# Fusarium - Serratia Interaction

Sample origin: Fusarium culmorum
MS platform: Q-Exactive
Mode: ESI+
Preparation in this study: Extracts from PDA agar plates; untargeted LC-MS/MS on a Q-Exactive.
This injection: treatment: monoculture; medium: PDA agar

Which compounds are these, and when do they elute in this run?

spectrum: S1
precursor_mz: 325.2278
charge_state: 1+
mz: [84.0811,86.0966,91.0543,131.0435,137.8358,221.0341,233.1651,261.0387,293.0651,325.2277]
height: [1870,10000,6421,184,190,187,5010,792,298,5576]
The ion is C21H29N2O+. tR 10.23 min.
Peak assignments: m/z 84.0811 C5H10N+; m/z 86.0966 C5H12N+; m/z 91.0543 C7H7+; m/z 233.1651 C14H21N2O+ (loss of C7H8); m/z 325.2277 C21H29N2O+ (precursor)

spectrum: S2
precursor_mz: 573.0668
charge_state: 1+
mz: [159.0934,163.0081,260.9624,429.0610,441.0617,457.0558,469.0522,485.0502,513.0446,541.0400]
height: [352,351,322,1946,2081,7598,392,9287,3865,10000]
The ion is C29H17O13+. tR 10.72 min.
Peak assignments: m/z 429.0610 C24H13O8+ (loss of C5H4O5); m/z 441.0617 C25H13O8+ (loss of C4H4O5); m/z 457.0558 C25H13O9+ (loss of C4H4O4)

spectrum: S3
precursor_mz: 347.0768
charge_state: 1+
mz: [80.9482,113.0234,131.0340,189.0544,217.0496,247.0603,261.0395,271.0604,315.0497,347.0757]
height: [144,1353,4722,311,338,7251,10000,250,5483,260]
Best ion formula, uncertain: C17H15O8+. tR 12.25 min.
Peak assignments: m/z 113.0234 C5H5O3+; m/z 131.0340 C5H7O4+; m/z 247.0603 C13H11O5+ (loss of C4H4O3); m/z 261.0395 C13H9O6+ (loss of C4H6O2); m/z 315.0497 C16H11O7+ (loss of CH4O); m/z 347.0757 C17H15O8+ (precursor)

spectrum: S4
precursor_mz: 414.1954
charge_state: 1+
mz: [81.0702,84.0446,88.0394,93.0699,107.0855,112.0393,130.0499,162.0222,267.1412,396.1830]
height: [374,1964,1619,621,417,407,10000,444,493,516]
The ion is C20H32NO6S+. tR 9.94 min.
Peak assignments: m/z 84.0446 C4H6NO+; m/z 88.0394 C3H6NO2+; m/z 93.0699 C7H9+; m/z 107.0855 C8H11+; m/z 112.0393 C5H6NO2+; m/z 130.0499 C5H8NO3+; m/z 162.0222 C5H8NO3S+; m/z 267.1412 C15H23O2S+ (loss of C5H9NO4); m/z 396.1830 C20H30NO5S+ (loss of H2O)

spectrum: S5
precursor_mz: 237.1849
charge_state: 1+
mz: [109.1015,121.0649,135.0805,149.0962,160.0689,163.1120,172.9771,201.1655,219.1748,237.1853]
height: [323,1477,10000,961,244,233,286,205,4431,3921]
The ion is C15H25O2+. tR 12.09 min.
Peak assignments: m/z 121.0649 C8H9O+ (loss of C7H16O); m/z 135.0805 C9H11O+ (loss of C6H14O); m/z 149.0962 C10H13O+ (loss of C5H12O); m/z 219.1748 C15H23O+ (loss of H2O); m/z 237.1853 C15H25O2+ (precursor)

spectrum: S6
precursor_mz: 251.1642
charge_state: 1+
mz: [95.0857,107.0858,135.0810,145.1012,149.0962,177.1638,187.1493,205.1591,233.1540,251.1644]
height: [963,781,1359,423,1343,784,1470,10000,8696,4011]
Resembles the [M+H]+ spectrum of a known compound (CC(C(=O)O)=C1CCC2(C)CCC(O)C(C)C2C1=O, m/z 267.1591); the precursor differs by -O. Ion C15H23O3+, neutral C15H22O3. Treat the relationship as a lead only. tR 11.98 min.
Peak assignments: m/z 95.0857 C7H11+ (loss of C8H12O3); m/z 107.0858 C8H11+ (loss of C7H12O3); m/z 145.1012 C11H13+ (loss of C4H10O3); m/z 149.0962 C10H13O+ (loss of C5H10O2); m/z 177.1638 C13H21+ (loss of C2H2O3); m/z 187.1493 C14H19+ (loss of CH2O2 + H2O); m/z 205.1591 C14H21O+ (loss of CH2O2); m/z 233.1540 C15H21O2+ (loss of H2O); m/z 251.1644 C15H23O3+ (precursor)

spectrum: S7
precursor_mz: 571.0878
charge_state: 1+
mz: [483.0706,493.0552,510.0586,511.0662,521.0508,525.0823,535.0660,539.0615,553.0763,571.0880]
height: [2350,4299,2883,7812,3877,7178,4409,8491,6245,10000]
Ion C30H19O12+, likely [M+H]+ of C30H18O12; structure open. tR 12.55 min.
Peak assignments: m/z 483.0706 C27H15O9+ (loss of C3H4O3); m/z 511.0662 C28H15O10+ (loss of C2H4O2); m/z 525.0823 C29H17O10+ (loss of CH2O2); m/z 539.0615 C29H15O11+ (loss of CH4O); m/z 553.0763 C30H17O11+ (loss of H2O); m/z 571.0880 C30H19O12+ (precursor)

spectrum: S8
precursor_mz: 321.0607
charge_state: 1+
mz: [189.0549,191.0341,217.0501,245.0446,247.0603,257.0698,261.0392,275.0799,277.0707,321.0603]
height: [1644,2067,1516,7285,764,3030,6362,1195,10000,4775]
Best ion formula, uncertain: C15H13O8+. tR 9.11 min.
Peak assignments: m/z 189.0549 C11H9O3+ (loss of C4H4O5); m/z 191.0341 C10H7O4+ (loss of C5H6O4); m/z 217.0501 C12H9O4+ (loss of C3H4O4); m/z 245.0446 C13H9O5+ (loss of C2H4O3); m/z 247.0603 C13H11O5+ (loss of C2H2O3); m/z 261.0392 C13H9O6+ (loss of C2H4O2); m/z 277.0707 C14H13O6+ (loss of CO2); m/z 321.0603 C15H13O8+ (precursor)

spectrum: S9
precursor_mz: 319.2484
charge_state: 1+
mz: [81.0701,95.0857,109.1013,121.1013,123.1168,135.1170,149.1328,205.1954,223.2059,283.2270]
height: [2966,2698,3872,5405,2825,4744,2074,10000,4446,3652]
Ion C17H35O5+, likely [M+H]+ of C17H34O5; structure open. tR 12.11 min.
Peak assignments: m/z 81.0701 C6H9+; m/z 95.0857 C7H11+; m/z 109.1013 C8H13+; m/z 121.1013 C9H13+ (loss of C8H22O5); m/z 123.1168 C9H15+ (loss of C8H20O5); m/z 135.1170 C10H15+ (loss of C7H20O5); m/z 149.1328 C11H17+ (loss of C6H18O5); m/z 205.1954 C15H25+ (loss of C2H10O5); m/z 223.2059 C15H27O+ (loss of C2H8O4); m/z 283.2270 C17H31O3+ (loss of 2 H2O)

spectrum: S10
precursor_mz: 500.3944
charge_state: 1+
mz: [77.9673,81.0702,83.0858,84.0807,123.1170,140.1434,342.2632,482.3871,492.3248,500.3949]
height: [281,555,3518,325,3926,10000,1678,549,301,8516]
Ion C28H54NO6+; neutral C28H53NO6, RDBE 3; structure open. tR 11.81 min.
Peak assignments: m/z 81.0702 C6H9+; m/z 83.0858 C6H11+; m/z 123.1170 C9H15+; m/z 140.1434 C9H18N+; m/z 342.2632 C19H36NO4+ (loss of C9H18O2); m/z 482.3871 C28H52NO5+ (loss of H2O); m/z 500.3949 C28H54NO6+ (precursor)

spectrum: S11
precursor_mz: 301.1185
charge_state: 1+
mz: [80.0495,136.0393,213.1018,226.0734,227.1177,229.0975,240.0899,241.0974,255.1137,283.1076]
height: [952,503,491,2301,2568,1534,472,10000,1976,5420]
Ion C16H17N2O4+, likely [M+H]+ of C16H16N2O4; structure open. tR 9.14 min.
Chance of each structure for C16H16N2O4 [M+H]+: 0.16 C=CC1=C(C)C(=CC2=NC(=O)C(CCC(=O)O)=C2C)NC1=O; 0.84 other
Peak assignments: m/z 80.0495 C5H6N+; m/z 136.0393 C7H6NO2+ (loss of C9H11NO2); m/z 213.1018 C13H13N2O+ (loss of C3H4O3); m/z 226.0734 C13H10N2O2+•; m/z 227.1177 C14H15N2O+ (loss of C2H2O3); m/z 229.0975 C13H13N2O2+ (loss of C3H4O2); m/z 241.0974 C14H13N2O2+ (loss of C2H4O2); m/z 255.1137 C15H15N2O2+ (loss of CH2O2); m/z 283.1076 C16H15N2O3+ (loss of H2O)

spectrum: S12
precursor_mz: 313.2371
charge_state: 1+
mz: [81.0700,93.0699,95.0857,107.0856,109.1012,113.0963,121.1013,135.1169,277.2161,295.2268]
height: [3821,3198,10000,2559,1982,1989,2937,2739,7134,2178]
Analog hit: FA 18:2;O3 | [M+H-H2O]+ | delta +2.0157 | +H2. Ion formula C18H33O4+. The link is tentative. tR 10.71 min.
Peak assignments: m/z 81.0700 C6H9+; m/z 93.0699 C7H9+; m/z 95.0857 C7H11+; m/z 107.0856 C8H11+; m/z 109.1012 C8H13+; m/z 113.0963 C7H13O+; m/z 121.1013 C9H13+ (loss of C9H20O4); m/z 135.1169 C10H15+ (loss of C8H18O4); m/z 277.2161 C18H29O2+ (loss of 2 H2O); m/z 295.2268 C18H31O3+ (loss of H2O)

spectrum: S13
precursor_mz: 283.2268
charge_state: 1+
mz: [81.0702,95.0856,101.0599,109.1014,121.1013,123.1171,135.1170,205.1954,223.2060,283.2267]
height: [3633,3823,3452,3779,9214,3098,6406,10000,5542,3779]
The ion is C17H31O3+. tR 12.10 min.
Peak assignments: m/z 81.0702 C6H9+; m/z 95.0856 C7H11+ (loss of C10H20O3); m/z 101.0599 C5H9O2+ (loss of C12H22O); m/z 109.1014 C8H13+ (loss of C9H18O3); m/z 121.1013 C9H13+ (loss of C8H18O3); m/z 123.1171 C9H15+ (loss of C8H16O3); m/z 135.1170 C10H15+ (loss of C7H16O3); m/z 205.1954 C15H25+ (loss of C2H6O3); m/z 223.2060 C15H27O+ (loss of C2H4O2); m/z 283.2267 C17H31O3+ (precursor)

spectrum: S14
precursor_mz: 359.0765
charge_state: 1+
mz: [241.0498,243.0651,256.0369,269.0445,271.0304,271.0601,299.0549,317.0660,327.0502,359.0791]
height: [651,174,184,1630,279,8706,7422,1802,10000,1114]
The ion is C18H15O8+. tR 11.93 min.
Peak assignments: m/z 241.0498 C14H9O4+ (loss of C4H6O4); m/z 269.0445 C15H9O5+ (loss of C3H6O3); m/z 271.0601 C15H11O5+ (loss of C3H4O3); m/z 299.0549 C16H11O6+ (loss of C2H4O2); m/z 317.0660 C16H13O7+ (loss of C2H2O); m/z 327.0502 C17H11O7+ (loss of CH4O); m/z 359.0791 C18H15O8+ (precursor)

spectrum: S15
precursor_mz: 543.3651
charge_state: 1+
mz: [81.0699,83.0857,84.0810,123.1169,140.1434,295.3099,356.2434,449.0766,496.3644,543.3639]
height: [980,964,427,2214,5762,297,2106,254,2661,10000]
The ion is C28H51N2O8+. tR 11.35 min.
Peak assignments: m/z 81.0699 C6H9+; m/z 83.0857 C6H11+; m/z 84.0810 C5H10N+; m/z 123.1169 C9H15+; m/z 140.1434 C9H18N+; m/z 295.3099 C19H39N2+; m/z 356.2434 C19H34NO5+ (loss of C9H17NO3); m/z 543.3639 C28H51N2O8+ (precursor)

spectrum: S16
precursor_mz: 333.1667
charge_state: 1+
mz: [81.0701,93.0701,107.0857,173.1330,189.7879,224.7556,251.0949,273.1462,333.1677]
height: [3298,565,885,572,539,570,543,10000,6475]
Ion C17H26NaO5+, likely [M+Na]+ of C17H26O5; structure open. tR 10.26 min.
Chance of each structure for C17H26O5 [M+Na]+: 0.11 CC(=O)OC1CCC2(CO2)C(C2(C)OC2CC=C(C)C)C1O; 0.89 other
Peak assignments: m/z 81.0701 C6H9+; m/z 93.0701 C7H9+; m/z 107.0857 C8H11+; m/z 173.1330 C13H17+ (loss of C4H9NaO5); m/z 273.1462 C15H22NaO3+ (loss of C2H4O2); m/z 333.1677 C17H26NaO5+ (precursor)

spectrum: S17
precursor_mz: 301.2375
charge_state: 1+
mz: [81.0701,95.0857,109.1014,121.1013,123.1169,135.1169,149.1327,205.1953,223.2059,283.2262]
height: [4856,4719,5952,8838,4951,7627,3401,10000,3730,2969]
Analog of Avocadene 2-acetate (C=CCCCCCCCCCCCC(O)CC(CO)OC(C)=O); mass difference -28.0313, -C2H4. Ion C17H33O4+, neutral C17H32O4. Probably C2H4 fewer (chain two carbons shorter); the site is not known. The formula is firmer than the structure. tR 12.05 min.
Peak assignments: m/z 81.0701 C6H9+; m/z 95.0857 C7H11+; m/z 109.1014 C8H13+ (loss of C9H20O4); m/z 121.1013 C9H13+ (loss of C8H20O4); m/z 123.1169 C9H15+ (loss of C8H18O4); m/z 135.1169 C10H15+ (loss of C7H18O4); m/z 149.1327 C11H17+ (loss of C6H16O4); m/z 205.1953 C15H25+ (loss of C2H8O4); m/z 223.2059 C15H27O+ (loss of C2H6O3)

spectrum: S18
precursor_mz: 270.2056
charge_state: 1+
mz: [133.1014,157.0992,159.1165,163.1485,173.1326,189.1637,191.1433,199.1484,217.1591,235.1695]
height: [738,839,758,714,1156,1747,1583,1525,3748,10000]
Ion C15H28NO3+, likely [M+NH4]+ of C15H24O3; structure open. tR 10.07 min.
Peak assignments: m/z 133.1014 C10H13+ (loss of C5H15NO3); m/z 159.1165 C12H15+ (loss of C3H13NO3); m/z 163.1485 C12H19+ (loss of C3H9NO3); m/z 173.1326 C13H17+ (loss of C2H11NO3); m/z 189.1637 C14H21+ (loss of CH7NO3); m/z 191.1433 C13H19O+ (loss of C2H9NO2); m/z 199.1484 C15H19+ (loss of H9NO3); m/z 217.1591 C15H21O+ (loss of 2 H2O + NH3); m/z 235.1695 C15H23O2+ (loss of H2O + NH3)

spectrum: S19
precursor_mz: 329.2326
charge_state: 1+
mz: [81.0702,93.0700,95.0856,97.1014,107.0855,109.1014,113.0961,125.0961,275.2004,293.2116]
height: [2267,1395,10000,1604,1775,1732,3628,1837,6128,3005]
The ion is C18H33O5+. tR 11.50 min.
Peak assignments: m/z 81.0702 C6H9+; m/z 93.0700 C7H9+; m/z 95.0856 C7H11+; m/z 97.1014 C7H13+; m/z 107.0855 C8H11+; m/z 109.1014 C8H13+; m/z 113.0961 C7H13O+; m/z 125.0961 C8H13O+; m/z 275.2004 C18H27O2+ (loss of 3 H2O); m/z 293.2116 C18H29O3+ (loss of 2 H2O)

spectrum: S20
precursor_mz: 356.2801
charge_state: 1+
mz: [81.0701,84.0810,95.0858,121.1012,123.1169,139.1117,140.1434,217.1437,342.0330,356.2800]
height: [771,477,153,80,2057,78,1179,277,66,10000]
The ion is C20H38NO4+. tR 11.65 min.
Peak assignments: m/z 81.0701 C6H9+; m/z 84.0810 C5H10N+; m/z 95.0858 C7H11+; m/z 123.1169 C9H15+; m/z 140.1434 C9H18N+; m/z 217.1437 C11H21O4+ (loss of C9H17N); m/z 356.2800 C20H38NO4+ (precursor)

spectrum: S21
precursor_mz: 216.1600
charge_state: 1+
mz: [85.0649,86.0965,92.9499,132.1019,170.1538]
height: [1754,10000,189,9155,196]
Ion C11H22NO3+, likely [M+H]+ of C11H21NO3; structure open. tR 9.40 min.
Chance of each structure for C11H21NO3 [M+H]+: 0.05 4-methyl-2-(3-methylbutanoylamino)pentanoic acid, CC(C)CC(=O)NC(CC(C)C)C(=O)O (in silico); 0.05 4-methyl-2-(2-methylbutanoylamino)pentanoic acid, CCC(C)C(=O)NC(CC(C)C)C(=O)O; 0.90 other
Peak assignments: m/z 85.0649 C5H9O+ (loss of C6H13NO2); m/z 86.0965 C5H12N+ (loss of C6H10O3); m/z 132.1019 C6H14NO2+ (loss of C5H8O)

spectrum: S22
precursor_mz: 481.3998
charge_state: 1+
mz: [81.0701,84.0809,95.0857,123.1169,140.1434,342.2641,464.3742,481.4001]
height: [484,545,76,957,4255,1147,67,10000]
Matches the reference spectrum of Bis(2,2,6,6-tetramethyl-4-piperidyl)sebacate. Formula C28H52N2O4, ion [M+H]+, structure CC1(C)CC(OC(=O)CCCCCCCCC(=O)OC2CC(C)(C)NC(C)(C)C2)CC(C)(C)N1. tR 9.78 min.
Peak assignments: m/z 81.0701 C6H9+; m/z 84.0809 C5H10N+ tetrahydropyridinium (piperidine type); m/z 123.1169 C9H15+; m/z 140.1434 C9H18N+; m/z 342.2641 C19H36NO4+ (loss of C9H17N); m/z 464.3742 C28H50NO4+ (loss of NH3); m/z 481.4001 C28H53N2O4+ (precursor)

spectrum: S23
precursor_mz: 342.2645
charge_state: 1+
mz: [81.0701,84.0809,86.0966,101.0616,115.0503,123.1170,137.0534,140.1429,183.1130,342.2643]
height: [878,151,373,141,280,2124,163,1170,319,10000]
The ion is C19H36NO4+. tR 10.32 min.
Peak assignments: m/z 81.0701 C6H9+; m/z 84.0809 C5H10N+; m/z 86.0966 C5H12N+; m/z 123.1170 C9H15+; m/z 140.1429 C9H18N+; m/z 342.2643 C19H36NO4+ (precursor)

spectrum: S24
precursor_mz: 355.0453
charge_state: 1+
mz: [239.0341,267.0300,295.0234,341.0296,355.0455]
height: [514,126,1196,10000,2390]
Ion C18H11O8+, likely [M+H]+ of C18H10O8; structure open. tR 11.44 min.
Peak assignments: m/z 341.0296 C17H9O8+ (loss of CH2); m/z 355.0455 C18H11O8+ (precursor)

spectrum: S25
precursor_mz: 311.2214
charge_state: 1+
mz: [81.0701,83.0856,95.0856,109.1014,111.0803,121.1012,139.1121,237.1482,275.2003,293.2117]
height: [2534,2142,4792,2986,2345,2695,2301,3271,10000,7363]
The ion is C18H31O4+. Class: Fatty Acyls. tR 11.49 min.
Peak assignments: m/z 81.0701 C6H9+; m/z 83.0856 C6H11+; m/z 95.0856 C7H11+; m/z 109.1014 C8H13+; m/z 111.0803 C7H11O+; m/z 121.1012 C9H13+ (loss of C9H18O4); m/z 139.1121 C9H15O+ (loss of C9H16O3); m/z 237.1482 C14H21O3+ (loss of C4H10O); m/z 275.2003 C18H27O2+ (loss of 2 H2O); m/z 293.2117 C18H29O3+ (loss of H2O)

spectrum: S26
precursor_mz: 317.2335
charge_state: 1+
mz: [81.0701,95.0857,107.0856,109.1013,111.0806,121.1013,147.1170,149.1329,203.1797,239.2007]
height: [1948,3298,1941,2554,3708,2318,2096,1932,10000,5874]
Ion C17H33O5+, likely [M+H]+ of C17H32O5; structure open. tR 12.50 min.
Peak assignments: m/z 81.0701 C6H9+; m/z 95.0857 C7H11+; m/z 107.0856 C8H11+; m/z 109.1013 C8H13+; m/z 111.0806 C7H11O+; m/z 121.1013 C9H13+ (loss of C8H20O5); m/z 147.1170 C11H15+ (loss of C6H18O5); m/z 149.1329 C11H17+ (loss of C6H16O5); m/z 203.1797 C15H23+ (loss of C2H10O5); m/z 239.2007 C15H27O2+ (loss of C2H6O3)

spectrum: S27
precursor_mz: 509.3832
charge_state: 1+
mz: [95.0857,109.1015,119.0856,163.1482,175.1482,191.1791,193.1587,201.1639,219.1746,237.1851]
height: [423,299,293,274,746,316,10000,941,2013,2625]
The ion is C30H53O6+. tR 9.74 min.
Peak assignments: m/z 95.0857 C7H11+; m/z 175.1482 C13H19+; m/z 193.1587 C13H21O+; m/z 201.1639 C15H21+; m/z 219.1746 C15H23O+; m/z 237.1851 C15H25O2+

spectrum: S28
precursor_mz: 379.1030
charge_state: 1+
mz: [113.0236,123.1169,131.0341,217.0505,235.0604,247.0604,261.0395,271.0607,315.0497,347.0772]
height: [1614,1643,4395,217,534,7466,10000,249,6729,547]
Best ion formula, uncertain: C18H19O9+. tR 12.21 min.
Peak assignments: m/z 113.0236 C5H5O3+; m/z 131.0341 C5H7O4+; m/z 235.0604 C12H11O5+ (loss of C6H8O4); m/z 247.0604 C13H11O5+ (loss of C5H8O4); m/z 261.0395 C13H9O6+ (loss of C5H10O3); m/z 315.0497 C16H11O7+ (loss of C2H8O2); m/z 347.0772 C17H15O8+ (loss of CH4O)

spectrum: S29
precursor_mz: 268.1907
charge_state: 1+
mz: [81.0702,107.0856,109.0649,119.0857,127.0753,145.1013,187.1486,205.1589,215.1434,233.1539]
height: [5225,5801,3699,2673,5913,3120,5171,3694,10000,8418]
Ion C15H26NO3+, likely [M+NH4]+ of C15H22O3; structure open. tR 11.21 min.
Peak assignments: m/z 81.0702 C6H9+ (loss of C9H17NO3); m/z 107.0856 C8H11+ (loss of C7H15NO3); m/z 109.0649 C7H9O+ (loss of C8H17NO2); m/z 119.0857 C9H11+ (loss of C6H15NO3); m/z 127.0753 C7H11O2+ (loss of C8H15NO); m/z 145.1013 C11H13+ (loss of C4H13NO3); m/z 187.1486 C14H19+ (loss of CH7NO3); m/z 205.1589 C14H21O+ (loss of CH5NO2); m/z 215.1434 C15H19O+ (loss of 2 H2O + NH3); m/z 233.1539 C15H21O2+ (loss of H2O + NH3)

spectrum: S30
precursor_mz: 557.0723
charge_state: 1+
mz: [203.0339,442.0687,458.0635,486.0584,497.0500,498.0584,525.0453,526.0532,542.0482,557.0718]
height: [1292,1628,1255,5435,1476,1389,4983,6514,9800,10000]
Ion C29H17O12+, likely [M+H]+ of C29H16O12; structure open. tR 11.53 min.
Chance of each structure for C29H16O12 [M+H]+: 0.07 Morakotin D, COc1cc(O)c2c(c1)C(=O)c1c(c(O)cc(O)c1-c1c(O)cc(O)c3c1C(=O)c1cc(O)cc(O)c1C3=O)C2=O; 0.06 COc1c2c(cc(O)c1-c1c(O)cc3c(c1O)C(=O)c1c(O)cc(O)cc1C3=O)C(=O)c1cc(O)cc(O)c1C2=O (in silico); 0.03 COc1cc(O)c2c(c1-c1c(O)cc(O)c3c1C(=O)c1cc(O)cc(O)c1C3=O)C(=O)c1cc(O)cc(O)c1C2=O (in silico); 0.84 other
Peak assignments: m/z 203.0339 C11H7O4+; m/z 442.0687 C25H14O8+•; m/z 458.0635 C25H14O9+•; m/z 486.0584 C26H14O10+•; m/z 498.0584 C27H14O10+•; m/z 557.0718 C29H17O12+ (precursor)

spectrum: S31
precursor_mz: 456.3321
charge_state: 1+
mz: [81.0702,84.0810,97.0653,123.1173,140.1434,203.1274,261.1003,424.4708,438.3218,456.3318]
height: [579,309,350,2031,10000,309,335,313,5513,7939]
Ion C25H46NO6+, likely [M+H]+ of C25H45NO6; structure open. tR 11.54 min.
Peak assignments: m/z 81.0702 C6H9+; m/z 123.1173 C9H15+; m/z 140.1434 C9H18N+; m/z 438.3218 C25H44NO5+ (loss of H2O); m/z 456.3318 C25H46NO6+ (precursor)

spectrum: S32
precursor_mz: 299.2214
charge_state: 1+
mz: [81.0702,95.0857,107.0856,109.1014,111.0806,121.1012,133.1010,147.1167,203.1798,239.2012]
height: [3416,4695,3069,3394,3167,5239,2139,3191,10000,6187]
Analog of Avocadene 2-acetate (C=CCCCCCCCCCCCC(O)CC(CO)OC(C)=O); mass difference -30.0470, -C2H6. Ion C17H31O4+, neutral C17H30O4. Treat the relationship as a lead only. tR 12.47 min.
Peak assignments: m/z 81.0702 C6H9+; m/z 95.0857 C7H11+; m/z 107.0856 C8H11+ (loss of C9H20O4); m/z 109.1014 C8H13+ (loss of C9H18O4); m/z 111.0806 C7H11O+ (loss of C10H20O3); m/z 121.1012 C9H13+ (loss of C8H18O4); m/z 133.1010 C10H13+ (loss of C7H18O4); m/z 147.1167 C11H15+ (loss of C6H16O4); m/z 203.1798 C15H23+ (loss of C2H8O4); m/z 239.2012 C15H27O2+ (loss of C2H4O2)
